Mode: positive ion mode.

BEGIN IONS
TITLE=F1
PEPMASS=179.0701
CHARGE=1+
56.9650 28
57.0701 18
58.0653 14
80.0494 31
91.0541 14 C7H7+ (C3H4O3 lost)
95.0490 46 C6H7O+ (C4H4O2 lost)
97.9911 12
101.0596 15
105.0698 37 C8H9+ (C2H2O3 lost)
107.0490 13 C7H7O+ (C3H4O2 lost)
116.0017 11
119.0490 44 C8H7O+ (C2H4O2 lost)
120.0443 39
133.0646 44 C9H9O+ (CH2O2 lost)
135.0439 22 C8H7O2+ (C2H4O lost)
137.0595 18 C8H9O2+ (C2H2O lost)
150.0911 32
151.0750 13 C9H11O2+ (CO lost)
157.0570 17
160.0753 13
161.0594 72 C10H9O2+ (H2O lost)
179.0699 100 precursor
END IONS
Ion C10H11O3+, likely [M+H]+ of C10H10O3; structure open. Observed at 2.8 min.

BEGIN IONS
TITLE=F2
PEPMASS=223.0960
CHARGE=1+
58.0653 14
83.0126 36 C4H3O2+
111.0439 37 C6H7O2+
113.9635 40
131.9741 23
135.0439 14 C8H7O2+ (C4H8O2 lost)
135.0804 15 C9H11O+ (C3H4O3 lost)
141.9584 41
145.0648 15 C10H9O+ (C2H6O3 lost)
149.0232 59 C8H5O3+ (C4H10O lost)
149.0596 34 C9H9O2+ (C3H6O2 lost)
159.1166 14
159.9689 62
177.0546 26 C10H9O3+ (C2H6O lost)
177.0903 16 C11H13O2+ (CH2O2 lost)
177.1273 15
181.0856 96 C10H13O3+ (C2H2O lost)
182.9852 14
183.1014 29
200.9720 16
205.0851 46 C12H13O3+ (H2O lost)
223.0952 100 precursor
END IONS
Ion C12H15O4+, likely [M+H]+ of C12H14O4; structure open. Observed at 3.2 min.

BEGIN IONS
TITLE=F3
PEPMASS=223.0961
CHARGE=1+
58.0653 17
111.0439 38 C6H7O2+
113.9635 50
119.0490 17 C8H7O+
131.9741 22
141.9584 44
145.0642 21 C10H9O+ (C2H6O3 lost)
147.0802 16 C10H11O+ (C2H4O3 lost)
149.0232 59 C8H5O3+ (C4H10O lost)
149.0597 25 C9H9O2+ (C3H6O2 lost)
159.0437 29 C10H7O2+ (C2H8O2 lost)
159.9689 70
162.0906 18
165.0908 17 C10H13O2+ (C2H2O2 lost)
177.0904 17 C11H13O2+ (CH2O2 lost)
178.0855 28
181.0856 100 C10H13O3+ (C2H2O lost)
182.9848 17
183.1013 30
200.9723 21
205.0852 48 C12H13O3+ (H2O lost)
223.0954 99 precursor
END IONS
Ion C12H15O4+, likely [M+H]+ of C12H14O4; structure open. Observed at 3.0 min.

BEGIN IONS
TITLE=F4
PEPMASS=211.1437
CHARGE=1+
57.0701 13
70.0651 43 C4H8N+
85.0646 2
86.0963 10 C5H12N+
94.0650 2
98.0600 2 C5H8NO+
114.0912 5 C6H12NO+ (C5H7NO lost)
119.0598 2
128.0341 2
137.0597 3
138.1276 3 C9H16N+ (C2H3NO2 lost)
140.0340 2
155.1540 2 C9H19N2+ (C2O2 lost)
165.0543 3
166.1222 2
170.0810 5
183.1490 9 C10H19N2O+ (CO lost)
193.0497 2
193.1210 2
194.0805 1
194.1168 2 C11H16NO2+ (NH3 lost)
211.1439 100 precursor
END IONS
[M+H]+ of C11H18N2O2. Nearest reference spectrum Cyclo(proline-leucine), CC(C)CC1N=C(O)C2CCCN2C1=O; the fit is partial, so an isomer is as likely. (Carboxylic acids and derivatives). Observed at 2.7 min.

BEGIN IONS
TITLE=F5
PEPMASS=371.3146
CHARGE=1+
55.0544 6 C4H7+
57.0701 19 C4H9+ (*CCCC)
71.0855 26 C5H11+
83.0491 6
89.0596 14
101.0596 50 C5H9O2+
111.0439 47 C6H7O2+
129.0544 80 C6H9O3+
133.0856 8
147.0649 100 C6H11O4+
END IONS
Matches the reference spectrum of Di(2-ethylhexyl) adipate. Formula C22H42O4, ion [M+H]+, structure CCCCC(CC)COC(=O)CCCCC(=O)OCC(CC)CCCC. (Lipids and lipid-like molecules / Fatty Acyls). Observed at 2.7 min.

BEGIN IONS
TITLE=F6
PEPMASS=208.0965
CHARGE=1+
84.9595 4
108.0442 4
120.0806 100 C8H10N+ phenylalanine immonium
121.0840 4
162.0910 16 C10H12NO+ (CH2O2 lost)
166.0859 32 C9H12NO2+ (C2H2O lost)
END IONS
N-acetylphenylalanine, C11H13NO3, [M+H]+, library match (level 2). SMILES CC(=O)NC(Cc1ccccc1)C(=O)O. Belongs to Carboxylic acids and derivatives. Observed at 2.9 min.

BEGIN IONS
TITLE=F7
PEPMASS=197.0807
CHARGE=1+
81.0697 25 C6H9+
97.0282 6 C5H5O2+
105.0697 5 C8H9+ (C2H4O4 lost)
109.0646 28 C7H9O+ (C3H4O3 lost)
111.0802 6 C7H11O+ (C3H2O3 lost)
115.0388 5 C5H7O3+ (C5H6O lost)
125.0231 21 C6H5O3+ (C4H8O lost)
125.0595 13 C7H9O2+ (C3H4O2 lost)
133.0646 8 C9H9O+ (CH2O2 + H2O lost)
137.0595 68 C8H9O2+ (C2H4O2 lost)
139.0387 15 C7H7O3+ (C3H6O lost)
139.0751 10 C8H11O2+ (C2H2O2 lost)
142.0496 17
151.0751 8 C9H11O2+ (CH2O2 lost)
152.1067 24
153.0907 42 C9H13O2+ (CO2 lost)
156.1017 5
169.1333 7
179.0698 4 C10H11O3+ (H2O lost)
180.1016 14
181.0856 20
197.0805 100 precursor
END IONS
Ion C10H13O4+, likely [M+H]+ of C10H12O4; structure open. Observed at 2.8 min.

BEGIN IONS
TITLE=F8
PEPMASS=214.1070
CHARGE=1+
57.0701 10 C4H9+
81.0698 3
85.0647 7 C5H9O+
86.0963 10 C5H12N+
95.0854 3
149.9402 4
153.0439 12
162.0491 11
172.0966 100 C8H14NO3+ (C2H2O lost)
173.1001 5
196.0963 3
214.1071 24 precursor
END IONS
Composition C10H16NO4+; not identified further. Observed at 2.7 min.

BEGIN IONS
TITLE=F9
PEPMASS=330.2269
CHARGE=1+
76.0756 10 C3H10NO+
81.0698 7 C6H9+
84.0807 4 C5H10N+
115.0389 5 C5H7O3+
116.1068 100 C6H14NO+
117.1102 4
123.1167 28 C9H15+
142.1225 4 C8H16NO+
330.2269 43 precursor
END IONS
Ion C17H32NO5+, likely [M+H]+ of C17H31NO5; structure open. Class: Fatty Acyls. Observed at 2.7 min.
Chance of each structure for C17H31NO5 [M+H]+: COCCN1C(C)(C)CC(OC(=O)CCCC(=O)O)CC1(C)C (in silico) (0.09); COCCN1C(C)(C)CC(OC(=O)CCC(=O)OC)CC1(C)C (in silico) (0.06); none of these (0.85)

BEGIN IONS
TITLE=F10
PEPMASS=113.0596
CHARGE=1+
53.0025 2
67.0543 7 C5H7+ (CH2O2 lost)
68.0495 5
69.0335 60 C4H5O+ (C2H4O lost)
69.0699 5 C5H9+ (CO2 lost)
70.0288 7
70.0652 3
71.0491 4 C4H7O+ (C2H2O lost)
72.9371 3
79.0542 5
95.0490 4 C6H7O+ (H2O lost)
96.0079 5
96.0807 8
113.0595 100 precursor
END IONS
Composition C6H9O2+; not identified further. Observed at 3.3 min.
Chance of each structure for C6H10O3 [M+H-H2O]+: (Hydroxyethyl)methacrylate, C=C(C)C(=O)OCCO (0.39); none of these (0.61)

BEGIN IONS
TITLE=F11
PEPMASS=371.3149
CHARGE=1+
55.0544 7 C4H7+
57.0701 19 C4H9+
71.0855 25 C5H11+
83.0491 6
101.0596 50 C5H9O2+
111.0439 48 C6H7O2+
129.0544 77 C6H9O3+
147.0649 100 C6H11O4+
148.0684 4
243.0648 3
263.0544 4
305.0657 3
319.0806 6
END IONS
Formula C22H42O4, ion [M+H]+. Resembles Di(2-ethylhexyl) adipate (CCCCC(CC)COC(=O)CCCCC(=O)OCC(CC)CCCC) but not peak for peak; possibly an isomer. Belongs to Lipids and lipid-like molecules > Fatty Acyls. Observed at 2.9 min.

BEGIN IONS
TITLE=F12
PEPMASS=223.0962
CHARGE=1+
85.0647 14 C5H9O+
97.0647 31 C6H9O+
111.0439 23 C6H7O2+
113.9635 32
127.0387 72 C6H7O3+ (C6H8O lost)
131.9740 17
139.0388 96 C7H7O3+ (C5H8O lost)
141.9583 33
145.0644 12 C10H9O+ (C2H6O3 lost)
147.0438 40 C9H7O2+ (C3H8O2 lost)
149.0231 43 C8H5O3+ (C4H10O lost)
155.0539 17
155.9745 11
159.9689 44
164.0588 12
181.0499 13 C9H9O4+ (C3H6 lost)
181.0854 62 C10H13O3+ (C2H2O lost)
183.1012 12
200.9718 13
205.0850 34 C12H13O3+ (H2O lost)
206.0797 12
223.0952 100 precursor
END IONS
Composition C12H15O4+; not identified further. Observed at 2.6 min.

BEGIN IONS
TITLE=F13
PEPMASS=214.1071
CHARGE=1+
57.0701 10 C4H9+
85.0647 7 C5H9O+
86.0963 9 C5H12N+
97.0283 6 C5H5O2+
118.0650 10 C8H8N+ (C2H8O4 lost)
125.0231 7 C6H5O3+ (C4H11NO lost)
125.0596 5 C7H9O2+ (C3H7NO2 lost)
149.9403 5
172.0966 100 C8H14NO3+ (C2H2O lost)
173.1000 5
191.0462 4
195.1015 14
214.1072 22 precursor
END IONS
Composition C10H16NO4+; not identified further. Observed at 3.3 min.

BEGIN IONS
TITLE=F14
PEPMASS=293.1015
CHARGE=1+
81.0698 3
94.0650 5
95.0853 3
140.0296 9
150.1122 5
201.0904 7 C13H13O2+ (C2H4O4 lost)
203.1069 3 C13H15O2+ (C2H2O4 lost)
211.0750 4 C14H11O2+ (CH6O4 lost)
213.0905 6 C14H13O2+ (CH4O4 lost)
215.0369 4
220.0637 5
226.0814 7
229.0858 23 C14H13O3+ (CH2O2 + H2O lost)
231.1009 5 C14H15O3+ (CH2O3 lost)
239.0697 5 C15H11O3+ (3 H2O lost)
252.0607 9
257.0804 100 C15H13O4+ (2 H2O lost)
258.0840 8
270.0709 12
275.0911 30 C15H15O5+ (H2O lost)
293.1017 4 precursor
END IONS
C15H16O6, [M+H]+: Altenuene or an isomer (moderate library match). Oc1cc(OC)cc2c1C(=O)OC1(C)CC(O)C(O)C=C21. Class: Benzopyrans. Observed at 2.8 min.

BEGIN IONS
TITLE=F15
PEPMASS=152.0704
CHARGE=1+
67.0542 5 C5H7+ (C3H3NO2 lost)
79.0541 12 C6H7+ (C2H3NO2 lost)
81.0698 5 C6H9+ (C2HNO2 lost)
83.0490 7 C5H7O+ (C3H3NO lost)
88.0041 6
93.0697 8 C7H9+ (CHNO2 lost)
95.0490 4 C6H7O+ (C2H3NO lost)
97.0647 6 C6H9O+ (C2HNO lost)
105.0697 6
107.0490 11 C7H7O+ (CH3NO lost)
107.0854 12
108.0385 4
110.0599 100 C6H8NO+ (C2H2O lost)
111.0439 14 C6H7O2+ (C2H3N lost)
111.0801 7
111.9681 5
123.0803 4
125.0596 13 C7H9O2+ (HCN lost)
125.0958 5
135.0439 9 C8H7O2+ (NH3 lost)
135.0802 7
152.0699 18 precursor
END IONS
Composition C8H10NO2+; not identified further. Observed at 2.9 min.

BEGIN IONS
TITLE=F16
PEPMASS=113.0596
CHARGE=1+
67.0543 6 C5H7+ (CH2O2 lost)
68.0495 4
69.0335 64 C4H5O+ (C2H4O lost)
69.0699 4 C5H9+ (CO2 lost)
70.0287 8
70.0652 3
71.0491 5 C4H7O+ (C2H2O lost)
72.9371 3
79.0542 5
85.0646 2
90.9475 3
95.0490 5 C6H7O+ (H2O lost)
96.0079 4
96.0806 8
113.0595 100 precursor
END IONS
Composition C6H9O2+; not identified further. May be an in-source fragment. Observed at 3.1 min.

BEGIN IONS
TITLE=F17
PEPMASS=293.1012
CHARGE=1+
69.0334 4
81.0698 4
95.0856 3
102.0913 5
123.1167 4
130.0650 4
131.0686 5
193.1381 5
197.0595 3 C13H9O2+ (C2H8O4 lost)
198.0675 3
201.0906 8 C13H13O2+ (C2H4O4 lost)
202.1078 4
211.0761 4
213.0911 5 C14H13O2+ (CH4O4 lost)
229.0860 26 C14H13O3+ (CH2O2 + H2O lost)
231.1015 4 C14H15O3+ (CH2O3 lost)
239.0697 7 C15H11O3+ (3 H2O lost)
257.0804 100 C15H13O4+ (2 H2O lost)
258.0840 8
275.0909 30 C15H15O5+ (H2O lost)
293.1019 3 precursor
END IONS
C15H16O6, [M+H]+: Altenuene or an isomer (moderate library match). COc1cc(O)c2c(c1)C1=CC(O)C(O)CC1(C)OC2=O. Belongs to Benzopyrans. Observed at 2.7 min.

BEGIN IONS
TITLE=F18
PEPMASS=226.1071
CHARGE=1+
55.0545 8 C4H7+
80.0494 13 C5H6N+
83.0490 5 C5H7O+
101.0596 26 C5H9O2+
108.0442 34 C6H6NO+
120.0806 9 C8H10N+
122.0599 11 C7H8NO+
148.0754 5 C9H10NO+ (C2H6O3 lost)
150.0911 22 C9H12NO+ (C2H4O3 lost)
162.0910 10 C10H12NO+ (CH2O2 + H2O lost)
180.1016 100 C10H14NO2+ (CH2O2 lost)
181.1052 5
208.0965 49 C11H14NO3+ (H2O lost)
END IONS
Ion C11H16NO4+, likely [M+H]+ of C11H15NO4; structure open. Observed at 2.7 min.
Chance of each structure for C11H15NO4 [M+H]+: 5-[2-formyl-5-(hydroxymethyl)pyrrol-1-yl]pentanoic acid, O=Cc1ccc(CO)n1CCCCC(=O)O (in silico) (0.11); none of these (0.89)

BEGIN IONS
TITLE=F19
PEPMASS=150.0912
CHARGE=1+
67.0543 1 C5H7+ (C4H5NO lost)
68.0495 1 C4H6N+ (C5H6O lost)
79.0542 1 C6H7+ (C3H5NO lost)
80.0494 3 C5H6N+ (C4H6O lost)
81.0698 1 C6H9+ (C3H3NO lost)
83.0490 2 C5H7O+ (C4H5N lost)
87.0039 1
91.0541 1 C7H7+ (C2H5NO lost)
93.0698 1 C7H9+ (C2H3NO lost)
94.0650 1 C6H8N+ (C3H4O lost)
95.0490 1 C6H7O+ (C3H5N lost)
95.0855 1 C7H11+ (C2HNO lost)
105.0334 2 C7H5O+ (C2H7N lost)
105.0698 2 C8H9+ (CH3NO lost)
106.0650 18 C7H8N+ (C2H4O lost)
107.0680 1
107.0853 1 C8H11+ (HNCO lost)
109.0647 1 C7H9O+ (C2H3N lost)
122.0963 7 C8H12N+ (CO lost)
123.0802 2 C8H11O+ (HCN lost)
132.0807 2 C9H10N+ (H2O lost)
150.0911 100 precursor
END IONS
Composition C9H12NO+; not identified further. Observed at 3.1 min.

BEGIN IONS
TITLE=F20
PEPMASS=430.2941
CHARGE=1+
95.0854 7 C7H11+
97.0283 4
97.0650 5 C6H9O+
105.0698 6 C8H9+
109.1013 5 C8H13+
161.1325 18 C12H17+
170.1175 37 C9H16NO2+
182.1168 23 C10H16NO2+
196.0967 5 C10H14NO3+
196.1327 5 C11H18NO2+
214.1071 100 C10H16NO4+
215.1107 4
216.1233 5
253.1964 5
269.1903 4
271.2045 16
309.1264 7
340.2270 16 C22H30NO2+ (C4H10O2 lost)
358.2358 14
394.2724 15 C26H36NO2+ (2 H2O lost)
412.2831 53 C26H38NO3+ (H2O lost)
430.2957 15 precursor
END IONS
C26H39NO4, [M+H]+: CCC(C)c1c(O)c(C(=O)C2C3C(C)CC(C)CC3C=CC2C2(C)OC2C)c(O)n1C or an isomer (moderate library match). Observed at 2.6 min.

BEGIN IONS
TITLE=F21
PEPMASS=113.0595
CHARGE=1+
67.0543 9 C5H7+ (CH2O2 lost)
68.0495 4
69.0335 61 C4H5O+ (C2H4O lost)
69.0698 4 C5H9+ (CO2 lost)
70.0287 8
70.0651 2
71.0491 7 C4H7O+ (C2H2O lost)
72.9370 5
79.0542 5
85.0647 3 C5H9O+ (CO lost)
90.9476 3
95.0490 7 C6H7O+ (H2O lost)
96.0079 5
96.0806 8
113.0595 100 precursor
END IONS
Composition C6H9O2+; not identified further. Observed at 2.9 min.
Chance of each structure for C6H10O3 [M+H-H2O]+: (Hydroxyethyl)methacrylate, C=C(C)C(=O)OCCO (0.14); none of these (0.86)

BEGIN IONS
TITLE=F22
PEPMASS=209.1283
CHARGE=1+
107.0854 2
123.0914 6 C7H11N2+ (C4H6O2 lost)
131.0853 3 C10H11+ (CH6N2O2 lost)
137.1072 14 C8H13N2+ (C3H4O2 lost)
149.0960 3 C10H13O+ (CH4N2O lost)
151.0387 4
154.0496 2
163.1227 63 C10H15N2+ (CH2O2 lost)
164.1265 3
167.0701 3
167.9767 3
177.0544 3
185.9874 3
191.0703 3
191.1180 35 C11H15N2O+ (H2O lost)
192.1212 2
209.1284 100 precursor
END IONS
Composition C11H17N2O2+; not identified further. Observed at 3.2 min.

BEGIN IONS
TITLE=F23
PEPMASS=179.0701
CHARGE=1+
56.9650 35
57.0701 15
58.0653 16
91.0541 13 C7H7+ (C3H4O3 lost)
95.0490 46 C6H7O+ (C4H4O2 lost)
97.9912 13
105.0697 37 C8H9+ (C2H2O3 lost)
107.0489 11 C7H7O+ (C3H4O2 lost)
116.0017 13
119.0490 46 C8H7O+ (C2H4O2 lost)
120.0443 35
133.0647 49 C9H9O+ (CH2O2 lost)
133.1009 12
135.0439 21 C8H7O2+ (C2H4O lost)
137.0596 18 C8H9O2+ (C2H2O lost)
150.0910 11
151.0750 14 C9H11O2+ (CO lost)
157.0569 13
160.0753 11
161.0592 100 C10H9O2+ (H2O lost)
161.0710 22
179.0693 75 precursor
END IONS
Ion C10H11O3+, likely [M+H]+ of C10H10O3; structure open. Observed at 3.0 min.

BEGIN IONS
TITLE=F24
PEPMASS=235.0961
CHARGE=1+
105.0697 5 C8H9+
119.0853 6 C9H11+
139.0727 6
147.1166 6 C11H15+ (C2O4 lost)
151.0728 11
161.0957 19 C11H13O+ (C2H2O3 lost)
174.0674 9
175.0749 32 C11H11O2+ (C2H4O2 lost)
175.1111 8
179.1063 8 C11H15O2+ (C2O2 lost)
185.0595 14 C12H9O2+ (CH6O2 lost)
189.0549 10 C11H9O3+ (C2H6O lost)
189.0905 41 C12H13O2+ (CH2O2 lost)
189.1267 6
191.0699 23 C11H11O3+ (C2H4O lost)
191.1057 5 C12H15O2+ (CO2 lost)
193.0494 27 C10H9O4+ (C3H6 lost)
207.0643 8 C11H11O4+ (C2H4 lost)
217.0515 19
217.0853 100 C13H13O3+ (H2O lost)
218.0892 7
235.0952 79 precursor
END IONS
Ion C13H15O4+, likely [M+H]+ of C13H14O4; structure open. Observed at 2.6 min.

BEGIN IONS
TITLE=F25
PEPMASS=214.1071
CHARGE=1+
57.0701 11 C4H9+
81.0698 3
85.0647 6 C5H9O+
86.0963 9 C5H12N+
149.9402 5
151.0729 5
154.0859 3
172.0966 100 C8H14NO3+ (C2H2O lost)
173.0999 5
196.0963 4
214.1069 23 precursor
END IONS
Composition C10H16NO4+; not identified further. Observed at 3.1 min.

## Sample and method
Organism or sample type: Alternaria
Acquired on: Q Exactive
Sample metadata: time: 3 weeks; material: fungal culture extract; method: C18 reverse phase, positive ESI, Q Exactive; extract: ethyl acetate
Project: Chemical and Genetic Fungal Diversity
